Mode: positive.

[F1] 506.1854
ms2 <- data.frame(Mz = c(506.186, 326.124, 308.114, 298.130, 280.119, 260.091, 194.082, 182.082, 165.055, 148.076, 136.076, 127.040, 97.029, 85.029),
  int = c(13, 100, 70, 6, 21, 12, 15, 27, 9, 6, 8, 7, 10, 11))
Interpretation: C21H32NO13+; most likely C21H31NO13 as [M+H]+. No structure assigned. Retention time: 245 s.
Peak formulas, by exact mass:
85.029: C4H5O2+
97.029: C5H5O2+
127.040: C6H7O3+
136.076: C8H10NO+
148.076: C9H10NO+
165.055: C9H9O3+
182.082: C9H12NO3+
194.082: C10H12NO3+
280.119: C14H18NO5+
298.130: C14H20NO6+
308.114: C15H18NO6+ (loss of C6H14O7)
326.124: C15H20NO7+ (loss of C6H12O6)
506.186: C21H32NO13+ (precursor)

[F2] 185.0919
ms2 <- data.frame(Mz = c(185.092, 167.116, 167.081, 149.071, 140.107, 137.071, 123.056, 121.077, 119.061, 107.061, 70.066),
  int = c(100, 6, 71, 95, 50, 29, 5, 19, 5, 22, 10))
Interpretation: Composition C8H13N2O3+; not identified further. Retention time: 245 s.
Peak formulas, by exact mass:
70.066: C4H8N+ (loss of C4H5NO3)
107.061: C6H7N2+ (loss of C2H6O3)
119.061: C7H7N2+ (loss of CH6O3)
121.077: C7H9N2+ (loss of CH2O2 + H2O)
123.056: C6H7N2O+ (loss of C2H6O2)
137.071: C7H9N2O+ (loss of CH4O2)
149.071: C8H9N2O+ (loss of 2 H2O)
185.092: C8H13N2O3+ (precursor)

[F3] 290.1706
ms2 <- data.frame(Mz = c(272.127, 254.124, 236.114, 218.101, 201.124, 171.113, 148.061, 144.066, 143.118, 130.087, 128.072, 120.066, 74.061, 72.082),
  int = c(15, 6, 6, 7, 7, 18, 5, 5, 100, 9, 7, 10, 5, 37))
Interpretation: C12H24N3O5+; most likely C12H23N3O5 as [M+H]+. No structure assigned. Retention time: 246 s.
Peak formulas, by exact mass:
72.082: C4H10N+
74.061: C3H8NO+
120.066: C4H10NO3+ (loss of C8H14N2O2)
128.072: C6H10NO2+ (loss of C6H14N2O3)
130.087: C6H12NO2+ (loss of C6H12N2O3)
143.118: C7H15N2O+ (loss of C5H9NO4)
144.066: C6H10NO3+ (loss of C6H14N2O2)
148.061: C5H10NO4+ (loss of C7H14N2O)
171.113: C8H15N2O2+ (loss of C4H9NO3)
201.124: C9H17N2O3+ (loss of C3H7NO2)

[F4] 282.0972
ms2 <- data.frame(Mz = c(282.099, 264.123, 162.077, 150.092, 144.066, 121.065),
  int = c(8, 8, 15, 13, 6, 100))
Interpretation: Composition C13H16NO6+; not identified further. Retention time: 247 s.
Peak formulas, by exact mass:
121.065: C8H9O+ (loss of C5H7NO5)
144.066: C6H10NO3+ (loss of C7H6O3)
150.092: C9H12NO+ (loss of C4H4O5)
162.077: C6H12NO4+ (loss of C7H4O2)
282.099: C13H16NO6+ (precursor)

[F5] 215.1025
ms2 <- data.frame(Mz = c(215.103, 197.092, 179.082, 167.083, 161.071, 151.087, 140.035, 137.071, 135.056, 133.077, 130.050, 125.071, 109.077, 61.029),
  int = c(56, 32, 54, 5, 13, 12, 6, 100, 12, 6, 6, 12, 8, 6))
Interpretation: C9H15N2O4+; most likely C9H14N2O4 as [M+H]+. No structure assigned. Likely class: Diazines. Retention time: 247 s.
Peak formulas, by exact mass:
61.029: C2H5O2+ (loss of C7H10N2O2)
109.077: C6H9N2+ (loss of C3H6O4)
125.071: C6H9N2O+ (loss of C3H6O3)
130.050: C5H8NO3+ (loss of C4H7NO)
133.077: C8H9N2+ (loss of CH6O4)
135.056: C7H7N2O+ (loss of C2H8O3)
137.071: C7H9N2O+ (loss of C2H6O3)
140.035: C6H6NO3+ (loss of C3H9NO)
151.087: C8H11N2O+ (loss of CH2O2 + H2O)
161.071: C9H9N2O+ (loss of 3 H2O)
167.083: C8H11N2O2+ (loss of CH4O2)
179.082: C9H11N2O2+ (loss of 2 H2O)
197.092: C9H13N2O3+ (loss of H2O)
215.103: C9H15N2O4+ (precursor)
Candidates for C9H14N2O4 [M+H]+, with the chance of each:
1-(5-methylpyrazin-2-yl)butane-1,2,3,4-tetrol, Cc1cnc(C(O)C(O)C(O)CO)cn1 13%
1-(6-methylpyrazin-2-yl)butane-1,2,3,4-tetrol, Cc1cncc(C(O)C(O)C(O)CO)n1 12%
other 75%

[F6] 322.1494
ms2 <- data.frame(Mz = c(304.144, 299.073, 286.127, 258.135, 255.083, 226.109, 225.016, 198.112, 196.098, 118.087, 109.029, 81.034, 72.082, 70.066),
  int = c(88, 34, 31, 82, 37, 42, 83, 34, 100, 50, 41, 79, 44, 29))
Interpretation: C13H24NO8+; most likely C13H23NO8 as [M+H]+. No structure assigned. Likely class: Carboxylic acids and derivatives. Retention time: 248 s.
Peak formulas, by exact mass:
70.066: C4H8N+
72.082: C4H10N+
81.034: C5H5O+
109.029: C6H5O2+
118.087: C5H12NO2+
196.098: C10H14NO3+ (loss of C3H10O5)
226.109: C11H16NO4+ (loss of C2H8O4)
258.135: C12H20NO5+ (loss of CH2O2 + H2O)

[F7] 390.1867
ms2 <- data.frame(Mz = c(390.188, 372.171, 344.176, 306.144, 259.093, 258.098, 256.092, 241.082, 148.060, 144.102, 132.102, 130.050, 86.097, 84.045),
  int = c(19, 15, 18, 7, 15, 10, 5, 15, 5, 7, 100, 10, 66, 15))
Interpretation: C16H28N3O8+; most likely C16H27N3O8 as [M+H]+. No structure assigned. Retention time: 248 s.
Peak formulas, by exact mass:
84.045: C4H6NO+
86.097: C5H12N+
130.050: C5H8NO3+
132.102: C6H14NO2+
144.102: C7H14NO2+
148.060: C5H10NO4+
241.082: C10H13N2O5+ (loss of C6H15NO3)
258.098: C11H16NO6+ (loss of C5H12N2O2)
259.093: C10H15N2O6+ (loss of C6H13NO2)
390.188: C16H28N3O8+ (precursor)
Candidates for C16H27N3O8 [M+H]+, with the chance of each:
Glu-Glu-Ile, CCC(C)C(NC(=O)C(CCC(=O)O)NC(=O)C(N)CCC(=O)O)C(=O)O 30%
Glu-Glu-Leu, CC(C)CC(NC(=O)C(CCC(=O)O)NC(=O)C(N)CCC(=O)O)C(=O)O 10%
Glu-Ile-Glu, CCC(C)C(NC(=O)C(N)CCC(=O)O)C(=O)NC(CCC(=O)O)C(=O)O 3%
other 57%

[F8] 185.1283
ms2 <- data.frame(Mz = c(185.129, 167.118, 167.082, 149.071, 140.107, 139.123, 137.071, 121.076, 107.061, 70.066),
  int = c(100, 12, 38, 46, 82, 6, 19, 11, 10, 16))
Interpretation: Composition C9H17N2O2+; not identified further. Retention time: 249 s.
Peak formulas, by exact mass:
70.066: C4H8N+ (loss of C5H9NO2)
107.061: C6H7N2+ (loss of C3H10O2)
121.076: C7H9N2+ (loss of C2H8O2)
137.071: C7H9N2O+ (loss of C2H8O)
139.123: C8H15N2+ (loss of CH2O2)
140.107: C8H14NO+ (loss of CH3NO)
167.118: C9H15N2O+ (loss of H2O)
185.129: C9H17N2O2+ (precursor)

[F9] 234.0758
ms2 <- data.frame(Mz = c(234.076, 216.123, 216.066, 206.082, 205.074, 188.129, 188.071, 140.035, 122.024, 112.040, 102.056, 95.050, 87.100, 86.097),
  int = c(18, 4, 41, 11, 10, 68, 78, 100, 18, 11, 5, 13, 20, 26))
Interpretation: Composition C12H12NO4+; not identified further. Retention time: 249 s.
Peak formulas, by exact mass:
95.050: C6H7O+ (loss of C6H5NO3)
102.056: C4H8NO2+ (loss of C8H4O2)
112.040: C5H6NO2+ (loss of C7H6O2)
122.024: C6H4NO2+ (loss of C6H8O2)
140.035: C6H6NO3+ (loss of C6H6O)
188.071: C11H10NO2+ (loss of CH2O2)
206.082: C11H12NO3+ (loss of CO)
216.066: C12H10NO3+ (loss of H2O)
234.076: C12H12NO4+ (precursor)

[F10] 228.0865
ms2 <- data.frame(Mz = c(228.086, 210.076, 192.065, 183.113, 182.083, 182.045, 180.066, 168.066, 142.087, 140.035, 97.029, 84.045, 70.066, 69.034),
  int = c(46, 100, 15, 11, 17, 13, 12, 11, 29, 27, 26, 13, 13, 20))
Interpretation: C10H14NO5+; most likely C10H13NO5 as [M+H]+. No structure assigned. Retention time: 250 s.
Peak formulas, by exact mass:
69.034: C4H5O+ (loss of C6H9NO4)
70.066: C4H8N+ (loss of C6H6O5)
84.045: C4H6NO+ (loss of C6H8O4)
97.029: C5H5O2+ (loss of C5H9NO3)
140.035: C6H6NO3+ (loss of C4H8O2)
142.087: C7H12NO2+ (loss of C3H2O3)
168.066: C8H10NO3+ (loss of C2H4O2)
180.066: C9H10NO3+ (loss of CH4O2)
182.045: C8H8NO4+ (loss of C2H6O)
192.065: C10H10NO3+ (loss of 2 H2O)
210.076: C10H12NO4+ (loss of H2O)
228.086: C10H14NO5+ (precursor)

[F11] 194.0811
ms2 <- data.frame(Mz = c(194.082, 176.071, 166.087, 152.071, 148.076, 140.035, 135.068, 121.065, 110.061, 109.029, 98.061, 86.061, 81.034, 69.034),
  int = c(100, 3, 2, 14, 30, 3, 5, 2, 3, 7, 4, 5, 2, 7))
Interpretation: Composition C10H12NO3+; not identified further. May be an in-source fragment. Retention time: 251 s.
Peak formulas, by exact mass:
69.034: C4H5O+ (loss of C6H7NO2)
81.034: C5H5O+ (loss of C5H7NO2)
86.061: C4H8NO+ (loss of C6H4O2)
98.061: C5H8NO+ (loss of C5H4O2)
109.029: C6H5O2+ (loss of C4H7NO)
110.061: C6H8NO+ (loss of C4H4O2)
121.065: C8H9O+ (loss of C2H3NO2)
135.068: C8H9NO+•
140.035: C6H6NO3+ (loss of C4H6)
148.076: C9H10NO+ (loss of CH2O2)
152.071: C8H10NO2+ (loss of C2H2O)
166.087: C9H12NO2+ (loss of CO)
176.071: C10H10NO2+ (loss of H2O)
194.082: C10H12NO3+ (precursor)

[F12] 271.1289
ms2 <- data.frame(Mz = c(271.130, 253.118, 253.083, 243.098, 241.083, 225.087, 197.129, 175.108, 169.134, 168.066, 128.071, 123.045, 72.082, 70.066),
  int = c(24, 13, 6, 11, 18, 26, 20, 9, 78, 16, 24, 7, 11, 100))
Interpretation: Composition C12H19N2O5+; not identified further. Retention time: 251 s.
Peak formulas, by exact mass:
70.066: C4H8N+
72.082: C4H10N+ (loss of C8H9NO5)
123.045: C7H7O2+ (loss of C5H12N2O3)
128.071: C6H10NO2+ (loss of C6H9NO3)
168.066: C8H10NO3+ (loss of C4H9NO2)
169.134: C9H17N2O+ (loss of C3H2O4)
175.108: C7H15N2O3+ (loss of C5H4O2)
197.129: C10H17N2O2+ (loss of C2H2O3)
225.087: C10H13N2O4+ (loss of C2H6O)
241.083: C10H13N2O5+ (loss of C2H6)
243.098: C10H15N2O5+ (loss of C2H4)
271.130: C12H19N2O5+ (precursor)

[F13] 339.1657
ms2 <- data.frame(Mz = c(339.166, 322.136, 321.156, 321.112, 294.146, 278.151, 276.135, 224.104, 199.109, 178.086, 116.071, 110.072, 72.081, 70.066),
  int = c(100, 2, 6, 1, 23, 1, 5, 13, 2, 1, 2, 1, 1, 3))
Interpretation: C15H23N4O5+; most likely C15H22N4O5 as [M+H]+. No structure assigned. Retention time: 252 s.
Peak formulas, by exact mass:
70.066: C4H8N+
72.081: C4H10N+
110.072: C5H8N3+
116.071: C5H10NO2+
178.086: C10H12NO2+ (loss of C5H11N3O3)
199.109: C9H15N2O3+ (loss of C6H8N2O2)
224.104: C10H14N3O3+ (loss of C5H9NO2)
276.135: C14H18N3O3+ (loss of CH5NO2)
278.151: C14H20N3O3+ (loss of CH3NO2)
294.146: C14H20N3O4+ (loss of CH3NO)
321.156: C15H21N4O4+ (loss of H2O)
339.166: C15H23N4O5+ (precursor)

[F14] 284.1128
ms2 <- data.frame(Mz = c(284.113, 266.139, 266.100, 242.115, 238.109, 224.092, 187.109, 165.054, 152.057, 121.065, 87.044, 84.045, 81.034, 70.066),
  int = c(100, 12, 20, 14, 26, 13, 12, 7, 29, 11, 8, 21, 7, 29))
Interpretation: C13H18NO6+; most likely C13H17NO6 as [M+H]+. No structure assigned. Likely class: Carboxylic acids and derivatives. Retention time: 252 s.
Peak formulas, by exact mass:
70.066: C4H8N+
81.034: C5H5O+
84.045: C4H6NO+
87.044: C4H7O2+ (loss of C9H11NO4)
121.065: C8H9O+ (loss of C5H9NO5)
238.109: C12H16NO4+ (loss of CH2O2)
242.115: C12H18O5+•
284.113: C13H18NO6+ (precursor)
Candidates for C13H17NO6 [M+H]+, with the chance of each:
CC(O)C(NC(Cc1ccc(O)cc1)C(=O)O)C(=O)O 11%
other 89%

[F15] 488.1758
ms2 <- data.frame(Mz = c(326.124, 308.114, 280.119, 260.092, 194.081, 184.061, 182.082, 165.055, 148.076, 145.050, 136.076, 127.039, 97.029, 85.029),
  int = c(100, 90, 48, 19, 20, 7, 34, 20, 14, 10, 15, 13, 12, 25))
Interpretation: Composition C21H30NO12+; not identified further. Retention time: 252 s.
Peak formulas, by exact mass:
85.029: C4H5O2+
97.029: C5H5O2+
127.039: C6H7O3+
136.076: C8H10NO+
145.050: C6H9O4+
148.076: C9H10NO+
165.055: C9H9O3+
182.082: C9H12NO3+
184.061: C8H10NO4+
194.081: C10H12NO3+
260.092: C14H14NO4+
280.119: C14H18NO5+
308.114: C15H18NO6+ (loss of C6H12O6)
326.124: C15H20NO7+ (loss of C6H10O5)

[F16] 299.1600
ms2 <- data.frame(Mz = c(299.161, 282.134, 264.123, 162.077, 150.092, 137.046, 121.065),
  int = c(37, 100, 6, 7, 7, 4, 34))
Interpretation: Composition C14H23N2O5+; not identified further. Retention time: 253 s.
Peak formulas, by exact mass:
121.065: C8H9O+ (loss of C6H14N2O4)
150.092: C9H12NO+ (loss of C5H11NO4)
162.077: C6H12NO4+ (loss of C8H11NO)
282.134: C14H20NO5+ (loss of NH3)
299.161: C14H23N2O5+ (precursor)

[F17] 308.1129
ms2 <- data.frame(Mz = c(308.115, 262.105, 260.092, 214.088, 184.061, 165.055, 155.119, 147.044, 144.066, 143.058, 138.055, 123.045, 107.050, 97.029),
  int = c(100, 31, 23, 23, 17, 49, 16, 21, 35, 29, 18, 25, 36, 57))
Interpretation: Composition C15H18NO6+; not identified further. Likely class: Carboxylic acids and derivatives. Retention time: 253 s.
Peak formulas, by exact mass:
97.029: C5H5O2+
107.050: C7H7O+
123.045: C7H7O2+ (loss of C8H11NO4)
138.055: C7H8NO2+ (loss of C8H10O4)
144.066: C6H10NO3+ (loss of C9H8O3)
147.044: C9H7O2+ (loss of C6H11NO4)
165.055: C9H9O3+ (loss of C6H9NO3)
184.061: C8H10NO4+ (loss of C7H8O2)
214.088: C13H12NO2+ (loss of C2H6O4)
260.092: C14H14NO4+ (loss of CH4O2)
308.115: C15H18NO6+ (precursor)

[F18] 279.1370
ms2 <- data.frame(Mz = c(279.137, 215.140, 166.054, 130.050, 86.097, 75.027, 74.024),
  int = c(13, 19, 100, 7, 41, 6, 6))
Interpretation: C11H23N2O4S+; most likely C11H22N2O4S as [M+H]+. No structure assigned. Likely class: Carboxylic acids and derivatives. Retention time: 253 s.
Peak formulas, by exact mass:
74.024: C2H4NO2+
75.027: C3H7S+
86.097: C5H12N+ (loss of C6H11NO4S)
130.050: C5H8NO3+ (loss of C6H15NOS)
166.054: C5H12NO3S+ (loss of C6H11NO)
215.140: C10H19N2O3+ (loss of CH4OS)
279.137: C11H23N2O4S+ (precursor)
Candidates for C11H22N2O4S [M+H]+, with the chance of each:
Ile-Met(O), CCC(C)C(N)C(=O)NC(CC[S+](C)[O-])C(=O)O 39%
CC(C)CC(N)C(=O)NC(CCS(C)=O)C(=O)O 18%
other 43%

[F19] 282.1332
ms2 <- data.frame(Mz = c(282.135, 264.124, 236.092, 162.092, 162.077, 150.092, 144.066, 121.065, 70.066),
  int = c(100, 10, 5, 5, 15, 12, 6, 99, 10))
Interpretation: Composition C14H20NO5+; not identified further. Retention time: 253 s.
Peak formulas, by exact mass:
70.066: C4H8N+
121.065: C8H9O+ (loss of C6H11NO4)
144.066: C6H10NO3+ (loss of C8H10O2)
150.092: C9H12NO+ (loss of C5H8O4)
162.077: C6H12NO4+ (loss of C8H8O)
162.092: C10H12NO+ (loss of C4H8O4)
236.092: C12H14NO4+ (loss of C2H6O)
264.124: C14H18NO4+ (loss of H2O)
282.135: C14H20NO5+ (precursor)

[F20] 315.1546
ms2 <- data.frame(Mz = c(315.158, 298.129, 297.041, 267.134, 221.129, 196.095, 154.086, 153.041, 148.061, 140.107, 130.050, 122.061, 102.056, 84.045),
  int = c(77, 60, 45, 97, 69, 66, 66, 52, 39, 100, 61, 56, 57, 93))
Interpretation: Best ion formula, uncertain: C14H23N2O6+. Retention time: 253 s.
Peak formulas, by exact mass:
84.045: C4H6NO+
102.056: C4H8NO2+
122.061: C7H8NO+ (loss of C7H15NO5)
130.050: C5H8NO3+ (loss of C9H15NO3)
140.107: C8H14NO+ (loss of C6H9NO5)
148.061: C5H10NO4+ (loss of C9H13NO2)
153.041: C4H9O6+ (loss of C10H14N2)
154.086: C8H12NO2+ (loss of C6H11NO4)
221.129: C12H17N2O2+ (loss of C2H6O4)
267.134: C13H19N2O4+ (loss of CH4O2)
298.129: C14H20NO6+ (loss of NH3)
315.158: C14H23N2O6+ (precursor)

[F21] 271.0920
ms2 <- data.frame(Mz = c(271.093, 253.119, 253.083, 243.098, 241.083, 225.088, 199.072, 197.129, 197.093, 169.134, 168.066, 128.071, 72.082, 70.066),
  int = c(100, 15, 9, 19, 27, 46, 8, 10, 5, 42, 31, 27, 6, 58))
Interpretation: Composition C11H15N2O6+; not identified further. Likely class: Carboxylic acids and derivatives. Retention time: 254 s.
Peak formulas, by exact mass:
70.066: C4H8N+
72.082: C4H10N+ (loss of C7H5NO6)
128.071: C6H10NO2+ (loss of C5H5NO4)
168.066: C8H10NO3+ (loss of C3H5NO3)
197.093: C9H13N2O3+ (loss of C2H2O3)
199.072: C8H11N2O4+ (loss of C3H4O2)
225.088: C10H13N2O4+ (loss of CH2O2)
241.083: C10H13N2O5+ (loss of CH2O)
243.098: C10H15N2O5+ (loss of CO)
253.083: C11H13N2O5+ (loss of H2O)
271.093: C11H15N2O6+ (precursor)

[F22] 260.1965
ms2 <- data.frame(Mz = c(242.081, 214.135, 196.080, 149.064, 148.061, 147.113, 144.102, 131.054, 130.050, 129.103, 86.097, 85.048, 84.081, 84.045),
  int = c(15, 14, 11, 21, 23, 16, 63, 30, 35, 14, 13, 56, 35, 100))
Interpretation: C12H26N3O3+; most likely C12H25N3O3 as [M+H]+. No structure assigned. Likely class: Carboxylic acids and derivatives. Retention time: 254 s.
Peak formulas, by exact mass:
84.045: C4H6NO+ (loss of C8H20N2O2)
84.081: C5H10N+ (loss of C7H16N2O3)
86.097: C5H12N+ (loss of C7H14N2O3)
129.103: C6H13N2O+ (loss of C6H13NO2)
130.050: C5H8NO3+ (loss of C7H18N2)
144.102: C7H14NO2+ (loss of C5H12N2O)
147.113: C6H15N2O2+ (loss of C6H11NO)

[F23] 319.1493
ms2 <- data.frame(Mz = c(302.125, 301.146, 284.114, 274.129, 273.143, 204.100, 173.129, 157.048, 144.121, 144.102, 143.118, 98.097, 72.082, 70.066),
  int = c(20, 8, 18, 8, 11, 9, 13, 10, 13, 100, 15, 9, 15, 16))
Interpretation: C13H23N2O7+; most likely C13H22N2O7 as [M+H]+. No structure assigned. Likely class: Carboxylic acids and derivatives. Retention time: 254 s.
Peak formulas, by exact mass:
70.066: C4H8N+
72.082: C4H10N+
98.097: C6H12N+
143.118: C7H15N2O+ (loss of C6H8O6)
144.102: C7H14NO2+ (loss of C6H9NO5)
173.129: C8H17N2O2+ (loss of C5H6O5)
274.129: C12H20NO6+ (loss of CH3NO)
284.114: C13H18NO6+ (loss of H2O + NH3)
302.125: C13H20NO7+ (loss of NH3)

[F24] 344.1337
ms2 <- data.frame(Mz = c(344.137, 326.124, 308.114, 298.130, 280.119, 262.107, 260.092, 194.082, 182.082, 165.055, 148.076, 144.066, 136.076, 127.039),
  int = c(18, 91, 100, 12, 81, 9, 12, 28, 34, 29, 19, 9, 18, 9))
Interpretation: Composition C15H22NO8+; not identified further. Likely class: Carboxylic acids and derivatives. Retention time: 255 s.
Peak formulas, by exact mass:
127.039: C6H7O3+
136.076: C8H10NO+
144.066: C6H10NO3+
148.076: C9H10NO+ (loss of C6H12O7)
165.055: C9H9O3+ (loss of C6H13NO5)
182.082: C9H12NO3+ (loss of C6H10O5)
194.082: C10H12NO3+ (loss of C5H10O5)
260.092: C14H14NO4+ (loss of CH8O4)
280.119: C14H18NO5+ (loss of CH2O2 + H2O)
298.130: C14H20NO6+ (loss of CH2O2)
308.114: C15H18NO6+ (loss of 2 H2O)
326.124: C15H20NO7+ (loss of H2O)
344.137: C15H22NO8+ (precursor)

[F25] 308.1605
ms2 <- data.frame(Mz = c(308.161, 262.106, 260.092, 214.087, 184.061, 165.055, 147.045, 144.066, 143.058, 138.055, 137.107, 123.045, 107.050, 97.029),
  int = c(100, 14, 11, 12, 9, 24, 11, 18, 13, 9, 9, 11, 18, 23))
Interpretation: Formula C15H21N3O4 ([M+H]+), rings plus double bonds: 7. No structure assigned. Retention time: 255 s.
Peak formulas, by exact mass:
97.029: C5H5O2+
107.050: C7H7O+
123.045: C7H7O2+ (loss of C8H15N3O2)
137.107: C8H13N2+ (loss of C7H9NO4)
138.055: C7H8NO2+ (loss of C8H14N2O2)
144.066: C6H10NO3+ (loss of C9H12N2O)
147.045: C9H7O2+ (loss of C6H15N3O2)
165.055: C9H9O3+ (loss of C6H13N3O)
184.061: C8H10NO4+ (loss of C7H12N2)
214.087: C13H12NO2+ (loss of C2H10N2O2)
308.161: C15H22N3O4+ (precursor)

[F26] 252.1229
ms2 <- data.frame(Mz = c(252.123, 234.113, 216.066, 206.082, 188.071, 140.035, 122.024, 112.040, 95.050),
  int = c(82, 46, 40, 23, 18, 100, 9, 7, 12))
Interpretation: Composition C13H18NO4+; not identified further. Retention time: 255 s.
Peak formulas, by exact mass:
95.050: C6H7O+ (loss of C7H11NO3)
112.040: C5H6NO2+ (loss of C8H12O2)
122.024: C6H4NO2+ (loss of C7H14O2)
140.035: C6H6NO3+ (loss of C7H12O)
188.071: C11H10NO2+ (loss of C2H8O2)
206.082: C11H12NO3+ (loss of C2H6O)
234.113: C13H16NO3+ (loss of H2O)
252.123: C13H18NO4+ (precursor)

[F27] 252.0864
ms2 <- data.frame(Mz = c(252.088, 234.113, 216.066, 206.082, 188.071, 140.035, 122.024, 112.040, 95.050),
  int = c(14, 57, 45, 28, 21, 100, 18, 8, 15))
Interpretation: Composition C12H14NO5+; not identified further. Retention time: 256 s.
Peak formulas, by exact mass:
95.050: C6H7O+ (loss of C6H7NO4)
112.040: C5H6NO2+ (loss of C7H8O3)
122.024: C6H4NO2+ (loss of C6H10O3)
140.035: C6H6NO3+ (loss of C6H8O2)
188.071: C11H10NO2+ (loss of CH2O2 + H2O)
206.082: C11H12NO3+ (loss of CH2O2)
216.066: C12H10NO3+ (loss of 2 H2O)
252.088: C12H14NO5+ (precursor)

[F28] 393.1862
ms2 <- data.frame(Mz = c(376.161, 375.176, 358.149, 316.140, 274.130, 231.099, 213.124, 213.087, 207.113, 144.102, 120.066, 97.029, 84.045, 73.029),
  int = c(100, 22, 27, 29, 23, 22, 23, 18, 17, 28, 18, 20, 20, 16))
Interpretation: Composition C16H29N2O9+; not identified further. Retention time: 256 s.
Peak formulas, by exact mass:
73.029: C3H5O2+
84.045: C4H6NO+
97.029: C5H5O2+
120.066: C4H10NO3+
144.102: C7H14NO2+
213.087: C9H13N2O4+ (loss of C7H16O5)
213.124: C10H17N2O3+ (loss of C6H12O6)
231.099: C9H15N2O5+ (loss of C7H14O4)
274.130: C12H20NO6+ (loss of C4H9NO3)
316.140: C14H22NO7+ (loss of C2H7NO2)
376.161: C16H26NO9+ (loss of NH3)

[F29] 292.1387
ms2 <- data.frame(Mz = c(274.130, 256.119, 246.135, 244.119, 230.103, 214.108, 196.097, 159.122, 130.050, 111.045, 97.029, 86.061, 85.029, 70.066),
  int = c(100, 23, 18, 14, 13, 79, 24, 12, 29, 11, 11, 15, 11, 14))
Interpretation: C12H22NO7+; most likely C12H21NO7 as [M+H]+. No structure assigned. Retention time: 257 s.
Peak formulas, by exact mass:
70.066: C4H8N+
85.029: C4H5O2+
86.061: C4H8NO+
97.029: C5H5O2+ (loss of C7H17NO5)
111.045: C6H7O2+ (loss of C6H15NO5)
130.050: C5H8NO3+ (loss of C7H14O4)
196.097: C10H14NO3+ (loss of C2H8O4)
214.108: C10H16NO4+ (loss of C2H6O3)
230.103: C10H16NO5+ (loss of C2H6O2)
244.119: C11H18NO5+ (loss of CH4O2)
246.135: C11H20NO5+ (loss of CH2O2)
256.119: C12H18NO5+ (loss of 2 H2O)
274.130: C12H20NO6+ (loss of H2O)

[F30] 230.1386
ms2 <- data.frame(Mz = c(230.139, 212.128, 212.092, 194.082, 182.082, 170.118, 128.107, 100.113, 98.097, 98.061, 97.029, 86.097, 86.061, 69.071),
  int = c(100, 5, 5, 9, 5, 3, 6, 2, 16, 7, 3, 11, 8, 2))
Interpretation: Composition C11H20NO4+; not identified further. Retention time: 258 s.
Peak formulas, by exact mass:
69.071: C5H9+ (loss of C6H11NO4)
86.061: C4H8NO+ (loss of C7H12O3)
86.097: C5H12N+ (loss of C6H8O4)
97.029: C5H5O2+ (loss of C6H15NO2)
98.061: C5H8NO+ (loss of C6H12O3)
98.097: C6H12N+ (loss of C5H8O4)
100.113: C6H14N+ (loss of C5H6O4)
128.107: C7H14NO+ (loss of C4H6O3)
170.118: C9H16NO2+ (loss of C2H4O2)
182.082: C9H12NO3+ (loss of C2H8O)
212.128: C11H18NO3+ (loss of H2O)
230.139: C11H20NO4+ (precursor)

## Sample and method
Source given for the study: cereal vinegar sediment (food)
Instrument: Q Exactive HF-X
Study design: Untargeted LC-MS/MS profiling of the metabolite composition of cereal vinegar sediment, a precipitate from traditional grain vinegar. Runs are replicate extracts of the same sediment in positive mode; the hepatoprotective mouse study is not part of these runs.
Method: positive mode, HSS T3, Q Exactive HF-X
Material: cereal vinegar sediment
Extract: 80% methanol
Title: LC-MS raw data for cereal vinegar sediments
